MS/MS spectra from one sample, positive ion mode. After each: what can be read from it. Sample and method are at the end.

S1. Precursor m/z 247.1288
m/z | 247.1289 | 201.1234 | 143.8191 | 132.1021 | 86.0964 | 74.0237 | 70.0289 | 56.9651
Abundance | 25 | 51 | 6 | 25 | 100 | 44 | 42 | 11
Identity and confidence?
C10H19N2O5+; most likely C10H18N2O5 as [M+H]+. No structure assigned. (p = 0.98). Retention time: 4.0 min.
Candidates for C10H18N2O5 [M+H]+, with the chance of each: beta-Aspartylleucine, CC(C)CC(NC(=O)CC(N)C(=O)O)C(=O)O: 43%; Asp-Ile, CCC(C)C(NC(=O)C(N)CC(=O)O)C(=O)O: 3%; something else: 54%

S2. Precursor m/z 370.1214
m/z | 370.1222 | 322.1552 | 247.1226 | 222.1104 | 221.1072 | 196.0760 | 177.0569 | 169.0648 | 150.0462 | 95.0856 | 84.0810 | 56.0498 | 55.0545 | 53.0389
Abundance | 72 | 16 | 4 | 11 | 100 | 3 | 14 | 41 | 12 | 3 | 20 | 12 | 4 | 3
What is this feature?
C19H20N3O3S+; most likely C19H19N3O3S as [M+H]+. No structure assigned. (p = 0.80). Retention time: 6.6 min.

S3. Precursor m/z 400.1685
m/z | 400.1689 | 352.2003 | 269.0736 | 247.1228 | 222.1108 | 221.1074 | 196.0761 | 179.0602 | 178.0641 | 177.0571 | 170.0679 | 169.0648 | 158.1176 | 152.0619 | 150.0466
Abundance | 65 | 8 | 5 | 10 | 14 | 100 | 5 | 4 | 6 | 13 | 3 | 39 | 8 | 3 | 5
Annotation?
Tentative: Quetiapine Sulfoxide (C21H25N3O3S, [M+H]+), O=S1c2ccccc2N=C(N2CCN(CCOCCO)CC2)c2ccccc21, or a close isomer. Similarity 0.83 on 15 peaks. Retention time: 6.6 min.

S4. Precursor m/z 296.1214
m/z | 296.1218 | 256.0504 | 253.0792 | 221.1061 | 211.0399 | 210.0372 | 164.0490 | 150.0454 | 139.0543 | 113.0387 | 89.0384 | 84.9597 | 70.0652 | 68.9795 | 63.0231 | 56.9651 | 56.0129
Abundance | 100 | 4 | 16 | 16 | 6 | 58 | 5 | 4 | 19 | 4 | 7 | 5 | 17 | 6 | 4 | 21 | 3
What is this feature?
[M+H]+ of C17H17N3S: c1ccc2c(c1)N=C(N1CCNCC1)c1ccccc1S2, or an isomer much like it. Class: Benzothiazepines. (p = 0.99). Retention time: 6.6 min.
Candidates for C17H17N3S [M+H]+, with the chance of each: c1ccc2c(c1)N=C(N1CCNCC1)c1ccccc1S2: 46%; something else: 54%

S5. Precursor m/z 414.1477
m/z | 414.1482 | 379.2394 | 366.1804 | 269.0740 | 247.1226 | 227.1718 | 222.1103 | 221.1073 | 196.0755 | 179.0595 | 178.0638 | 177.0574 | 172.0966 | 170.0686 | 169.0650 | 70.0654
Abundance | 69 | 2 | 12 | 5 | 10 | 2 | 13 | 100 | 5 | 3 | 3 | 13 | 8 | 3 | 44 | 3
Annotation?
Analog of Quetiapine Sulfoxide (O=S1c2ccccc2N=C(N2CCN(CCOCCO)CC2)c2ccccc21); mass difference +13.9793, +O -H2. Ion C21H24N3O4S+, neutral C21H23N3O4S. Treat the relationship as a lead only. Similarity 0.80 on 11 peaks. Retention time: 6.8 min.

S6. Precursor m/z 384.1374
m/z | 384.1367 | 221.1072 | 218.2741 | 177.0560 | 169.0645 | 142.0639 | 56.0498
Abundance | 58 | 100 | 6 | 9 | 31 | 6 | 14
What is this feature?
The ion is C20H22N3O3S+. (p = 0.91). Retention time: 7.2 min.

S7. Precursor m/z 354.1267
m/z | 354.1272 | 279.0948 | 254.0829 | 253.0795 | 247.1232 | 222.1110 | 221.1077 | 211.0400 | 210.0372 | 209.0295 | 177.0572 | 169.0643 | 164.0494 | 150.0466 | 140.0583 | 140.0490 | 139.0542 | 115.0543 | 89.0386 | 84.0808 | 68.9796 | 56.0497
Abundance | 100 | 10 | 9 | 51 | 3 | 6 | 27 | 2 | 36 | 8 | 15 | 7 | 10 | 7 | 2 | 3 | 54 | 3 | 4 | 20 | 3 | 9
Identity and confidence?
C19H20N3O2S+; most likely C19H19N3O2S as [M+H]+. No structure assigned. Class: Benzothiazepines. (p = 0.98). Retention time: 7.3 min.
Candidates for C19H19N3O2S [M+H]+, with the chance of each: O=C(O)CN1CCN(C2=Nc3ccccc3Sc3ccccc32)CC1 (in silico): 19%; something else: 81%

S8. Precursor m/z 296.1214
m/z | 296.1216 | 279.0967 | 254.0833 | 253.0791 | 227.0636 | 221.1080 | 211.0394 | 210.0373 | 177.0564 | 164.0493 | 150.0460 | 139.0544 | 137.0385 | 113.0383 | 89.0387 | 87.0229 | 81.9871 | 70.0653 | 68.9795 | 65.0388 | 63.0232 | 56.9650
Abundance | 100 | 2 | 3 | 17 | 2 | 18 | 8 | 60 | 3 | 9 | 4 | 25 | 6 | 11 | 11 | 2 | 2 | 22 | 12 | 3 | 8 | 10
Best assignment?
C17H17N3S, [M+H]+: c1ccc2c(c1)N=C(N1CCNCC1)c1ccccc1S2 or an isomer (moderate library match). Class: Benzothiazepines. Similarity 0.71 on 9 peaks. Retention time: 7.4 min.

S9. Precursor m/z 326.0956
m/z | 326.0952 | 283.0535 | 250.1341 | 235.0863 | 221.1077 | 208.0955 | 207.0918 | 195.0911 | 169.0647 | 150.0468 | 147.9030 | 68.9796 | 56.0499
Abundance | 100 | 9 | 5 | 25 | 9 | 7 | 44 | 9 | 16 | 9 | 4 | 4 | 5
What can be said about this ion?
The ion is C17H16N3O2S+. (p = 0.90). Retention time: 7.5 min.

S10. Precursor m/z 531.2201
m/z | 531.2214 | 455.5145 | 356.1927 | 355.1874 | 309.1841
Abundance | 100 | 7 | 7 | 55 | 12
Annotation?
C26H36NaO10+; most likely C26H36O10 as [M+Na]+. No structure assigned. (p = 0.98). Retention time: 10.3 min.

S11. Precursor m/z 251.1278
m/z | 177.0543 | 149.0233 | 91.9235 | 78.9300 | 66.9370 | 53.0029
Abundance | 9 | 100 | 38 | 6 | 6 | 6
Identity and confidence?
C14H19O4+; most likely C14H18O4 as [M+H]+. No structure assigned. Class: Benzene and substituted derivatives. (p = 0.95). Retention time: 11.9 min.
Candidates for C14H18O4 [M+H]+, with the chance of each: Diisopropyl phthalate, CC(C)OC(=O)c1ccccc1C(=O)OC(C)C: 28%; Monohexyl Phthalate, CCCCCCOC(=O)c1ccccc1C(=O)O: 5%; Dipropyl phthalate, CCCOC(=O)c1ccccc1C(=O)OCCC: 5%; something else: 62%

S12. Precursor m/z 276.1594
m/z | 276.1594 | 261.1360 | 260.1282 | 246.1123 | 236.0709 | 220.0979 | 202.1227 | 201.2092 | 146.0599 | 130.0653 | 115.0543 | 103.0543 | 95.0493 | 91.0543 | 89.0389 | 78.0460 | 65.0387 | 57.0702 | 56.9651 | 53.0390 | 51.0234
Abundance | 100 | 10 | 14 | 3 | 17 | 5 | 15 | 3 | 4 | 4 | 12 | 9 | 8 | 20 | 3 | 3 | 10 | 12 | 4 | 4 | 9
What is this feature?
C16H22NO3+; most likely C16H21NO3 as [M+H]+. No structure assigned. Class: Benzoxazoles. (p = 0.94). Retention time: 12.0 min.

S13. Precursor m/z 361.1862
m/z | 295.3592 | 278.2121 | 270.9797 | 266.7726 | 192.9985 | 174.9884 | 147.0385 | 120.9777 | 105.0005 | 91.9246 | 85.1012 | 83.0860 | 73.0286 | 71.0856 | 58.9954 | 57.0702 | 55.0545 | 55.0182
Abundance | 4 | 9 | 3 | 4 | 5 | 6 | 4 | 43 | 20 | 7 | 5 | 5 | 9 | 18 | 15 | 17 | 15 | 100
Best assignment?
The ion is C18H33O3S2+. Another ion of the same compound would help confirm this. (p = 0.92). Retention time: 15.3 min.

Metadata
Organism or sample type: Homo sapiens
Mass spectrometer: Q Exactive
Clinical group: first episode psychosis
Material: plasma
Dataset: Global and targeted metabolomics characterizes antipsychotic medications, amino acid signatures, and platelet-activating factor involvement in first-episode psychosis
